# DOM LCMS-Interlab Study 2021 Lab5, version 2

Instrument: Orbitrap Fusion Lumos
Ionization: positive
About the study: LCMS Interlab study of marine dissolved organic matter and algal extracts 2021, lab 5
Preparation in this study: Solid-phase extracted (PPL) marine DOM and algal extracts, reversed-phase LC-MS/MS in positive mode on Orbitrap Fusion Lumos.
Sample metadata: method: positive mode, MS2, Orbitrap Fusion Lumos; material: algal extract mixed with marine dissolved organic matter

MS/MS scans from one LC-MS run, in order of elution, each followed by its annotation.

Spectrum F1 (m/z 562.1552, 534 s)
m/z 95.0487 (Intensität 6.0) <C6H7O+>; 95.0850 (Intensität 8.4) <C7H11+>; 96.0803 (Intensität 35.4) <C6H10N+>; 97.0643 (Intensität 11.7) <C6H9O+>; 431.0594 (Intensität 5.7) <C20H15O11+>; 446.1073 (Intensität 8.6) <C21H20NO10+>; 474.1021 (Intensität 45.4) <C22H20NO11+ loss of C4H8O2>; 526.1331 (Intensität 13.8) <C26H24NO11+ loss of 2 H2O>; 544.1439 (Intensität 73.2) <C26H26NO12+ loss of H2O>; 562.1544 (Intensität 100.0) <precursor>
Which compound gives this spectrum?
C26H28NO13+ fits the precursor and fragments; [M+H]+ of C26H27NO13. Structure not assigned.

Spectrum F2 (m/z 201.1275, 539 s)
m/z 81.0697 (Intensität 23.2) <C6H9+>; 95.0853 (Intensität 20.6) <C7H11+>; 131.0854 (Intensität 24.0) <C10H11+ loss of C4H6O>; 145.1010 (Intensität 37.4) <C11H13+ loss of C3H4O>; 159.0803 (Intensität 17.4) <C11H11O+ loss of C3H6>; 159.1167 (Intensität 30.4) <C12H15+ loss of C2H2O>; 173.0959 (Intensität 27.6) <C12H13O+ loss of C2H4>; 173.1323 (Intensität 19.0) <C13H17+ loss of CO>; 186.1037 (Intensität 39.3) <C13H14O+•>; 201.1272 (Intensität 100.0) <precursor>
Identity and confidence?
Ion formula C14H17O+; adduct and structure open. Estimated probability 1.00.

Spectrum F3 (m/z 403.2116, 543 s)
m/z 283.1324 (Intensität 20.5) <C18H19O3+>; 297.1480 (Intensität 15.8) <C19H21O3+>; 325.1794 (Intensität 18.0) <C21H25O3+ loss of C2H6O3>; 343.1535 (Intensität 23.2) <C20H23O5+ loss of C3H8O>; 343.1902 (Intensität 20.5) <C21H27O4+ loss of C2H4O2>; 353.1743 (Intensität 16.5) <C22H25O4+ loss of CH6O2>; 371.1488 (Intensität 21.9); 371.1850 (Intensität 29.8) <C22H27O5+ loss of CH4O>; 385.2006 (Intensität 29.3) <C23H29O5+ loss of H2O>; 403.2108 (Intensität 100.0) <precursor>
What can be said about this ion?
Ion formula C23H31O6+; adduct and structure open. Estimated probability 1.00.

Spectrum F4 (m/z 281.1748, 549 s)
m/z 57.0699 (Intensität 19.8) <C4H9+>; 121.0647 (Intensität 3.2); 165.0910 (Intensität 12.1) <C10H13O2+>; 165.1274 (Intensität 9.0) <C11H17O+>; 179.1429 (Intensität 2.6); 189.1273 (Intensität 3.3); 193.0858 (Intensität 2.8); 207.1379 (Intensität 50.5) <C13H19O2+ loss of C3H6O2>; 249.1484 (Intensität 100.0) <C15H21O3+ loss of CH4O>; 281.1745 (Intensität 11.9) <precursor>
Identity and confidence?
Ion formula C16H25O4+; adduct and structure open. Estimated probability 1.00.

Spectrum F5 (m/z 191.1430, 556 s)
m/z 81.0696 (Intensität 15.7) <C6H9+>; 91.0540 (Intensität 18.4) <C7H7+>; 93.0696 (Intensität 22.4) <C7H9+ loss of C6H10O>; 95.0853 (Intensität 15.1) <C7H11+ loss of C6H8O>; 107.0853 (Intensität 24.2) <C8H11+ loss of C5H8O>; 131.0853 (Intensität 47.7) <C10H11+ loss of C3H8O>; 145.1009 (Intensität 15.3) <C11H13+ loss of C2H6O>; 147.1166 (Intensität 20.5) <C11H15+ loss of C2H4O>; 173.1322 (Intensität 68.8) <C13H17+ loss of H2O>; 191.1428 (Intensität 100.0) <precursor>
Which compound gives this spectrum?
Level 3: related to the [M+H]+ ion of b-Caryophyllene oxide, C=C1CCC2OC2(C)CCC2C1CC2(C)C, with -C2H6 (-30.0470 Da). (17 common, 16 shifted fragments) So [M+H]+ of C13H18O. The formula is firmer than the structure.

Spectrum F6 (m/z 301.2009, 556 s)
m/z 81.0696 (Intensität 37.4) <C6H9+>; 95.0852 (Intensität 44.5) <C7H11+>; 107.0853 (Intensität 26.8) <C8H11+>; 173.1322 (Intensität 100.0) <C13H17+>; 191.1428 (Intensität 72.8) <C13H19O+>; 199.1115 (Intensität 20.8) <C14H15O+>; 223.1690 (Intensität 36.3) <C14H23O2+ loss of C2H6O3>; 227.1064 (Intensität 21.7); 241.1217 (Intensität 36.8); 241.1336 (Intensität 26.5)
Best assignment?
Likely formula C16H28O5 ([M+H]+, ion C16H29O5+). Estimated probability 0.96.

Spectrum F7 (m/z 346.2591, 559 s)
m/z 81.0695 (Intensität 43.6) <C6H9+>; 95.0852 (Intensität 59.5) <C7H11+>; 109.1009 (Intensität 47.2) <C8H13+>; 121.1008 (Intensität 36.2) <C9H13+>; 215.1791 (Intensität 47.8) <C16H23+>; 233.1898 (Intensität 49.7) <C16H25O+>; 251.2001 (Intensität 47.0) <C16H27O2+ loss of C2H9NO3>; 261.1846 (Intensität 43.6) <C17H25O2+ loss of CH11NO3>; 265.2159 (Intensität 100.0) <C17H29O2+ loss of CH7NO3>; 279.1953 (Intensität 77.7) <C17H27O3+ loss of CH9NO2>
Best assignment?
Likely formula C18H32O5 ([M+NH4]+, ion C18H36NO5+). Estimated probability 0.95.

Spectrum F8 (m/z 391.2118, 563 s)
m/z 81.0695 (Intensität 22.7) <C6H9+>; 253.1221 (Intensität 21.4); 281.1535 (Intensität 22.8) <C19H21O2+>; 299.1640 (Intensität 32.7) <C19H23O3+ loss of C3H8O3>; 313.1795 (Intensität 29.6) <C20H25O3+ loss of C2H6O3>; 331.1902 (Intensität 27.1) <C20H27O4+ loss of C2H4O2>; 341.1743 (Intensität 27.7) <C21H25O4+ loss of CH6O2>; 359.1849 (Intensität 43.9) <C21H27O5+ loss of CH4O>; 373.2005 (Intensität 32.5) <C22H29O5+ loss of H2O>; 391.2111 (Intensität 100.0) <precursor>
Identity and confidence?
Ion formula C22H31O6+; adduct and structure open. Estimated probability 1.00.
